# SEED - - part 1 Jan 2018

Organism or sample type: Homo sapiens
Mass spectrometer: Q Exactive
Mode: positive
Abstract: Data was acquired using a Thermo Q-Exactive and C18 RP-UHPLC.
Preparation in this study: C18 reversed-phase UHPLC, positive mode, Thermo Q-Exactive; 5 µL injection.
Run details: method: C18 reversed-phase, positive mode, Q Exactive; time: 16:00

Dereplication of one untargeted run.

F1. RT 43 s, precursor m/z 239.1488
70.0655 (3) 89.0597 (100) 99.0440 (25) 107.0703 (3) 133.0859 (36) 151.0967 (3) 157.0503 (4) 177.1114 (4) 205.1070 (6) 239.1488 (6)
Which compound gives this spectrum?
The ion is C10H23O6+. May be an in-source fragment.

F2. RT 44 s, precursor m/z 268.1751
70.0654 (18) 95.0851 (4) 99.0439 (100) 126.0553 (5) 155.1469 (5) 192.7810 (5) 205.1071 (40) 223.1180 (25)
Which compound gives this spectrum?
The ion is C11H26NO6+.

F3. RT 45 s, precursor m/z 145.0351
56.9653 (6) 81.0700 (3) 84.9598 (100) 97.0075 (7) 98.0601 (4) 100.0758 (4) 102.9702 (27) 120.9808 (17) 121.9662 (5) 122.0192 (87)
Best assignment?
Not annotated.

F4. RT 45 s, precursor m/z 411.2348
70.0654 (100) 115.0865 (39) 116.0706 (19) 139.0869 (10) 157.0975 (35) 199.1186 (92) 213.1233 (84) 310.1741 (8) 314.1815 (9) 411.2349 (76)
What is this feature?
C18H31N6O5+; most likely C18H30N6O5 as [M+H]+. No structure assigned.
Possible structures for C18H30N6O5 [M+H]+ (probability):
- CC(=O)NC(CCCNC(=N)N)C(=O)N1CCCC1C(=O)N1CCCC1C(=O)O (in silico): 0.16
- something else: 0.84

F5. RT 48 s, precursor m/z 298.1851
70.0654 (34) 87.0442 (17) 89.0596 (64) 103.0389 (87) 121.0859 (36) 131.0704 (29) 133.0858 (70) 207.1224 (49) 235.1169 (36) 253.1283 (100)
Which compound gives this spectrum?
The ion is C12H28NO7+. Likely class: Carboxylic acids and derivatives.

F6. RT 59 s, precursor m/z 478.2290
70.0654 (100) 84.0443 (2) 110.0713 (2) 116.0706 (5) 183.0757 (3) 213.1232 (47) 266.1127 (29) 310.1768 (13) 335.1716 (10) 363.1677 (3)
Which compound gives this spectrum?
C22H32N5O7+; most likely C22H31N5O7 as [M+H]+. No structure assigned.
Possible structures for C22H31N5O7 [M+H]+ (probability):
- O=C1CCC(C(=O)NCC(=O)N2CCCC2C(=O)N2CCCC2C(=O)N2CCCC2C(=O)O)N1 (in silico): 0.20
- something else: 0.80

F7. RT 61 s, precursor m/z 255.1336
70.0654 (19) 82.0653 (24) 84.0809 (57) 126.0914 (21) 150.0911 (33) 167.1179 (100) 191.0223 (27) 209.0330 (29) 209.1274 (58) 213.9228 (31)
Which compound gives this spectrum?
The ion is C12H19N2O4+.

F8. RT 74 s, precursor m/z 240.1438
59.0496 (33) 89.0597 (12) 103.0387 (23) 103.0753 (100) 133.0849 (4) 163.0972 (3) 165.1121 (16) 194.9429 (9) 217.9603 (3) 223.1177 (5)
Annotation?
The ion is C9H22NO6+.

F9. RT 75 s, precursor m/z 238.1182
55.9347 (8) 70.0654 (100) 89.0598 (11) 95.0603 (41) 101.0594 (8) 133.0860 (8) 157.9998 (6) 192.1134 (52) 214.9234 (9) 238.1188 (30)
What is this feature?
C11H16N3O3+; most likely C11H15N3O3 as [M+H]+. No structure assigned.

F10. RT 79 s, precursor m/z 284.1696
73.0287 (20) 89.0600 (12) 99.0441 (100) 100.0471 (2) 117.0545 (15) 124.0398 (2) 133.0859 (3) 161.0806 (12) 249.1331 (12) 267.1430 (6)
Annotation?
C11H26NO7+; most likely C11H22O7 as [M+NH4]+. No structure assigned.
Possible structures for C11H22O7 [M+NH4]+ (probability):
- O=C(O)CCOCCOCCOCCOCCO (in silico): 0.10
- O=C(CCOCCOCCOCCO)OCCO (in silico): 0.05
- something else: 0.85

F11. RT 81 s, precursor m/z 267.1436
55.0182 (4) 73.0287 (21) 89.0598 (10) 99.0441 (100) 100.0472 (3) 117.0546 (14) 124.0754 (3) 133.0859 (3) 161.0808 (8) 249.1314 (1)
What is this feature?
The ion is C11H23O7+.

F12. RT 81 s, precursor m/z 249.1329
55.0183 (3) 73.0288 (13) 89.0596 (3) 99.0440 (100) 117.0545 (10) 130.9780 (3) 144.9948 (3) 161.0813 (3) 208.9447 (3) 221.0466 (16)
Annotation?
The ion is C11H21O6+.
Possible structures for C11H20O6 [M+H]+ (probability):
- 2-[2-[2-(2-hydroxyethoxy)ethoxy]ethoxy]ethyl prop-2-enoate, C=CC(=O)OCCOCCOCCOCCO: 0.23
- O=C1CCOCCOCCOCCOCCO1 (in silico): 0.04
- something else: 0.73

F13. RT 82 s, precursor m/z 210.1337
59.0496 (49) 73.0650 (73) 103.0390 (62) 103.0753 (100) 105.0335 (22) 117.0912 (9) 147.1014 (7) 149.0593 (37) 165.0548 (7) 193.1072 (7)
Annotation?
C8H20NO5+; most likely C8H16O5 as [M+NH4]+. No structure assigned. Likely class: Carboxylic acids and derivatives.

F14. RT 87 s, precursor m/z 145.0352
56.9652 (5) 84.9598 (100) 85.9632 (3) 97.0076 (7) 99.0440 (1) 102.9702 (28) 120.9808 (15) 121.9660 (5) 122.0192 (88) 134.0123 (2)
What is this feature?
Unknown.

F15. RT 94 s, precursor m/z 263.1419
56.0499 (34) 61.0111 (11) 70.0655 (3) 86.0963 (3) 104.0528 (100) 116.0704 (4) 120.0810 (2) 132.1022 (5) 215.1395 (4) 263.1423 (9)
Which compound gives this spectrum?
C11H23N2O3S+; most likely C11H22N2O3S as [M+H]+. No structure assigned.
Possible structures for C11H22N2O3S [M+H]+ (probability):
- methionylisoleucine, CCC(C)C(NC(=O)C(N)CCSC)C(=O)O: 0.30
- Met-Leu, CSCCC(N)C(=O)NC(CC(C)C)C(=O)O: 0.17
- something else: 0.53

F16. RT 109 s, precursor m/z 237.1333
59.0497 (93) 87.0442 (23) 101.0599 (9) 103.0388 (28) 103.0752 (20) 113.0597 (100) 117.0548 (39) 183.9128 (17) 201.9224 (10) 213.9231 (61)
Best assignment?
C10H21O6+; most likely C10H20O6 as [M+H]+. No structure assigned.

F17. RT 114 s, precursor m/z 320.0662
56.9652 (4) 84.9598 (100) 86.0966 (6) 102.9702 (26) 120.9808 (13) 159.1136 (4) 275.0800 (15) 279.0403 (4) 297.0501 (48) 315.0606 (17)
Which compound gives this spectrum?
Unassigned.

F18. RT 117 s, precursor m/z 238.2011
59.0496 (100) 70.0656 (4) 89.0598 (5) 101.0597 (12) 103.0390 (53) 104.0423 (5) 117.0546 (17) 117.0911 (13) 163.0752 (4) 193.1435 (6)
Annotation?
C11H28NO4+; most likely C11H24O4 as [M+NH4]+. No structure assigned.

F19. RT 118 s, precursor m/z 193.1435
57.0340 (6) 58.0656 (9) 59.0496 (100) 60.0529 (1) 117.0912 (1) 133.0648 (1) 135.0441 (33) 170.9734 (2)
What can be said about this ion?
C9H21O4+; most likely C9H20O4 as [M+H]+. No structure assigned.
Possible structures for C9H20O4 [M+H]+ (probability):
- 2-[2-(2-hydroxypropoxy)propoxy]propan-1-ol, CC(O)COC(C)COC(C)CO: 0.34
- 3-[3-(3-hydroxypropoxy)propoxy]propan-1-ol, OCCCOCCCOCCCO: 0.28
- 1-[2-(2-hydroxypropoxy)propoxy]propan-2-ol, CC(O)COCC(C)OCC(C)O: 0.05
- something else: 0.33

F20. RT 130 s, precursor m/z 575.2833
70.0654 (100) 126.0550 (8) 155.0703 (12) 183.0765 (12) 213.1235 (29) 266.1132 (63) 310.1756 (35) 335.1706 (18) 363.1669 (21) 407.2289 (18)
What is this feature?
C27H39N6O8+; most likely C27H38N6O8 as [M+H]+. No structure assigned.
Possible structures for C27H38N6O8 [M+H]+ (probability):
- O=C1CCC(C(=O)NCC(=O)N2CCCC2C(=O)N2CCCC2C(=O)N2CCCC2C(=O)N2CCCC2C(=O)O)N1 (in silico): 0.19
- something else: 0.81

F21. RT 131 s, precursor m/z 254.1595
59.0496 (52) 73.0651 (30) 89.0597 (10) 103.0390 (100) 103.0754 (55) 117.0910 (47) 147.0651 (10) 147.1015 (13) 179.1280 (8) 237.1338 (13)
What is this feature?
C10H24NO6+; most likely C10H20O6 as [M+NH4]+. No structure assigned.

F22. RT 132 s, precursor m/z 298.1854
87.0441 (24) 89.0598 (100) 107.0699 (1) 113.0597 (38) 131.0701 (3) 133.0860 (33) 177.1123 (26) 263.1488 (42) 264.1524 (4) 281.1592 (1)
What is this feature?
C12H28NO7+; most likely C12H24O7 as [M+NH4]+. No structure assigned.
Possible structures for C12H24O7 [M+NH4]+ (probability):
- O=CCOCCOCCOCCOCCOCCO: 0.15
- 1,4,7,10,13,16-hexaoxacyclooctadecan-2-ol, OC1COCCOCCOCCOCCOCCO1: 0.08
- 1,4,7,10,13-pentaoxacycloheptadecane-15,16-diol, OC1COCCOCCOCCOCCOCC1O: 0.07
- O=C(CCCO)OCCOCCOCCOCCO (in silico): 0.06
- something else: 0.64

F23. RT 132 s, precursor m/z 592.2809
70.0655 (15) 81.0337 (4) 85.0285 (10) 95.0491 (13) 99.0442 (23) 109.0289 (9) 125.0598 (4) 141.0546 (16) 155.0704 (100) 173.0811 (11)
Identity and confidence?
C23H46NO16+; most likely C23H42O16 as [M+NH4]+. No structure assigned.

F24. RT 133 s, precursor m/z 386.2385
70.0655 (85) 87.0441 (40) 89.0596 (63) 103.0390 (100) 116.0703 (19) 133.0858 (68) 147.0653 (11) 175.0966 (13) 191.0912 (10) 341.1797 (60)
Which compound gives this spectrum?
The ion is C16H36NO9+.

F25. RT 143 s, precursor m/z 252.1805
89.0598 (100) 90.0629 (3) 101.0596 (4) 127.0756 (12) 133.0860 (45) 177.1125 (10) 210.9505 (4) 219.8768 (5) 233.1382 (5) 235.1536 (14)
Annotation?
The ion is C11H26NO5+.

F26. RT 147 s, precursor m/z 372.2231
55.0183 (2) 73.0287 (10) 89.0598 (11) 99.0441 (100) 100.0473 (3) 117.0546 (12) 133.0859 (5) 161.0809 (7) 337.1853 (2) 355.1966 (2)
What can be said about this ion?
C15H34NO9+; most likely C15H30O9 as [M+NH4]+. No structure assigned.
Possible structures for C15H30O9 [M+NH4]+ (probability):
- O=C(O)CCOCCOCCOCCOCCOCCOCCO: 0.30
- O=C(CCOCCOCCOCCO)OCCOCCOCCO (in silico): 0.08
- something else: 0.62

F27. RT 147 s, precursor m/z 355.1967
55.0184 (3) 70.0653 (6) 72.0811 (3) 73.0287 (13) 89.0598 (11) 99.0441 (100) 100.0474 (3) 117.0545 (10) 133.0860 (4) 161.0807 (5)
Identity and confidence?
C15H31O9+; most likely C15H30O9 as [M+H]+. No structure assigned.
Possible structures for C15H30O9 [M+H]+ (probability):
- O=C(O)CCOCCOCCOCCOCCOCCOCCO: 0.45
- O=C(CCOCCOCCOCCO)OCCOCCOCCO (in silico): 0.04
- something else: 0.51

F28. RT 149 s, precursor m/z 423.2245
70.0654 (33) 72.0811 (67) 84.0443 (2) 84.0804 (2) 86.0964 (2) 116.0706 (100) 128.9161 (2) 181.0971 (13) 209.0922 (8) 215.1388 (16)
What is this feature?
C20H31N4O6+; most likely C20H30N4O6 as [M+H]+. No structure assigned.
Possible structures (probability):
- CC(C)C(NC(=O)C1CCCN1C(=O)C1CCC(=O)N1)C(=O)N1CCCC1C(=O)O as [M+H]+ (in silico): 0.16
- CC(C)C(NC(=O)C1CCCN1C(=O)C(N)CCC(=O)O)C(=O)N1CCCC1C(=O)O as [M+H-H2O]+ (in silico): 0.03
- something else: 0.81

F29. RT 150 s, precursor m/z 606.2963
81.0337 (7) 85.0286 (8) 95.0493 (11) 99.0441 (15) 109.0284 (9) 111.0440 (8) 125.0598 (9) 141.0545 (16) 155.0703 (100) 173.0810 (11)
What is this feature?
C24H48NO16+; most likely C24H44O16 as [M+NH4]+. No structure assigned.
Possible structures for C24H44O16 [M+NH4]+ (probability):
- COCC1OC(OC2C(COC)OC(OC3C(COC)OC(O)C(OC)C3O)C(OC)C2O)C(OC)C(O)C1O: 0.44
- COC1C(O)OC(CO)C(OC2OC(CO)C(OC3OC(CO)C(O)C(OC)C3OC)C(OC)C2OC)C1OC: 0.08
- COCC1OC(OC2C(COC)OC(OC3C(COC)OC(O)C(O)C3OC)C(O)C2OC)C(O)C(OC)C1O: 0.06
- something else: 0.42

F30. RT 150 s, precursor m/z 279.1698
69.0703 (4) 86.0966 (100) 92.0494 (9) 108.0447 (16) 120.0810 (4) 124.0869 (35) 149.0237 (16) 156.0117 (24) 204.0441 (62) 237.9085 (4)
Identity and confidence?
C15H23N2O3+; most likely C15H22N2O3 as [M+H]+. No structure assigned.
Possible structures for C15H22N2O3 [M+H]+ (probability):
- H-Ile-Phe, CCC(C)C(N)C(=O)NC(Cc1ccccc1)C(=O)O: 0.16
- H-Leu-Phe-OH, CC(C)CC(N)C(=O)NC(Cc1ccccc1)C(=O)O: 0.12
- something else: 0.72

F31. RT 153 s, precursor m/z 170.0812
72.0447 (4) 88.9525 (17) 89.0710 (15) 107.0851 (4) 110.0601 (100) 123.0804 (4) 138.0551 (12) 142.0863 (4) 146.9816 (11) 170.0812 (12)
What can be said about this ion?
The ion is C8H12NO3+.

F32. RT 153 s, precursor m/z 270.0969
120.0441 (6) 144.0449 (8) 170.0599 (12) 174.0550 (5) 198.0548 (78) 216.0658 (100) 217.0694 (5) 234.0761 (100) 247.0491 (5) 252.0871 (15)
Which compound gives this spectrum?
C12H16NO6+; most likely C12H15NO6 as [M+H]+. No structure assigned.
Possible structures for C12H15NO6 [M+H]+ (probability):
- 2-(2,3,4,5-tetrahydroxypent-1-enylamino)benzoic acid, O=C(O)c1ccccc1NC=C(O)C(O)C(O)CO: 0.48
- 2-[(2,3,4-trihydroxyoxolan-2-yl)methylamino]benzoic acid, O=C(O)c1ccccc1NCC1(O)OCC(O)C1O: 0.13
- Nc1c(C(=O)O)cccc1C1OC(CO)C(O)C1O: 0.06
- O=C(O)c1ccccc1NC1OC(CO)C(O)C1O: 0.04
- 2-[(3,4,5-trihydroxyoxan-2-yl)amino]benzoic acid, O=C(O)c1ccccc1NC1OCC(O)C(O)C1O: 0.04
- something else: 0.25

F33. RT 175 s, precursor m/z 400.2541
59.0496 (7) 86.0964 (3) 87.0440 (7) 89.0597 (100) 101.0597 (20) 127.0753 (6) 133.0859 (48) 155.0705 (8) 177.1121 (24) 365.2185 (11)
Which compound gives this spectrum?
C17H38NO9+; most likely C17H34O9 as [M+NH4]+. No structure assigned.

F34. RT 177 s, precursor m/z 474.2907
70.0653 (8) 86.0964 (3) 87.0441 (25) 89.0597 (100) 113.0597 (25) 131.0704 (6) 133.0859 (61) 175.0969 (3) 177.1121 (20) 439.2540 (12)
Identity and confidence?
C20H44NO11+; most likely C20H40O11 as [M+NH4]+. No structure assigned.
Possible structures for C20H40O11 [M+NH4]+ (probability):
- O=C(O)CCCOCCOCCOCCOCCOCCOCCOCCOCCO (in silico): 0.07
- COC(=O)CCOCCOCCOCCOCCOCCOCCOCCOCCO: 0.06
- something else: 0.87

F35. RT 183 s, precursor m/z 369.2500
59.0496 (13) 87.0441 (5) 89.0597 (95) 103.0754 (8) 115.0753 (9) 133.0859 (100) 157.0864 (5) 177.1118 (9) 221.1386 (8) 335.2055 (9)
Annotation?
C17H37O8+; most likely C17H36O8 as [M+H]+. No structure assigned.

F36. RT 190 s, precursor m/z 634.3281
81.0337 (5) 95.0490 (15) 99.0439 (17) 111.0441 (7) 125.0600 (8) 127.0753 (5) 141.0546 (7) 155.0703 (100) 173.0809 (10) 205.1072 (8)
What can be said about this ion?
C26H52NO16+; most likely C26H48O16 as [M+NH4]+. No structure assigned.
Possible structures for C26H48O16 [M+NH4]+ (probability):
- COCC1OC(OC2C(COC)OC(OC3C(CO)OC(O)C(OC)C3OC)C(OC)C2OC)C(OC)C(OC)C1O (in silico): 0.07
- COCC1OC(OC2C(COC)OC(OC3C(COC)OC(O)C(OC)C3OC)C(OC)C2OC)C(O)C(OC)C1O (in silico): 0.04
- something else: 0.89

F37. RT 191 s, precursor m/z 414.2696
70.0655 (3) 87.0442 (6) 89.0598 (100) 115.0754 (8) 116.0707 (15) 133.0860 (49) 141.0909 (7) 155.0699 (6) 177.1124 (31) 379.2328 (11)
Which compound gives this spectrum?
The ion is C18H40NO9+.
Possible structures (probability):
- C=COCCOCCOCCOCCOCCOCCOCCOCCO as [M+NH4]+: 0.45
- NCCOCCOCCOCCOCCOCCOCCOCCOCCO as [M+H]+: 0.21
- CCCC(=O)OCCOCCOCCOCCOCCOCCOCCO as [M+NH4]+: 0.04
- something else: 0.30

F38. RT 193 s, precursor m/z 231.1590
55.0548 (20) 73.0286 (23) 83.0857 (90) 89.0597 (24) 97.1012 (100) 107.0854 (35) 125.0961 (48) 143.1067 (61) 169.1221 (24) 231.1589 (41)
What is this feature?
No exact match. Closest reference: Azelaic acid, O=C(O)CCCCCCCC(=O)O ([M+H]+ 189.1121), shifted by +42.0470 (+C3H6). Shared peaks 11, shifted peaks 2. So [M+H]+ of C12H22O4. The scaffold is a hypothesis.
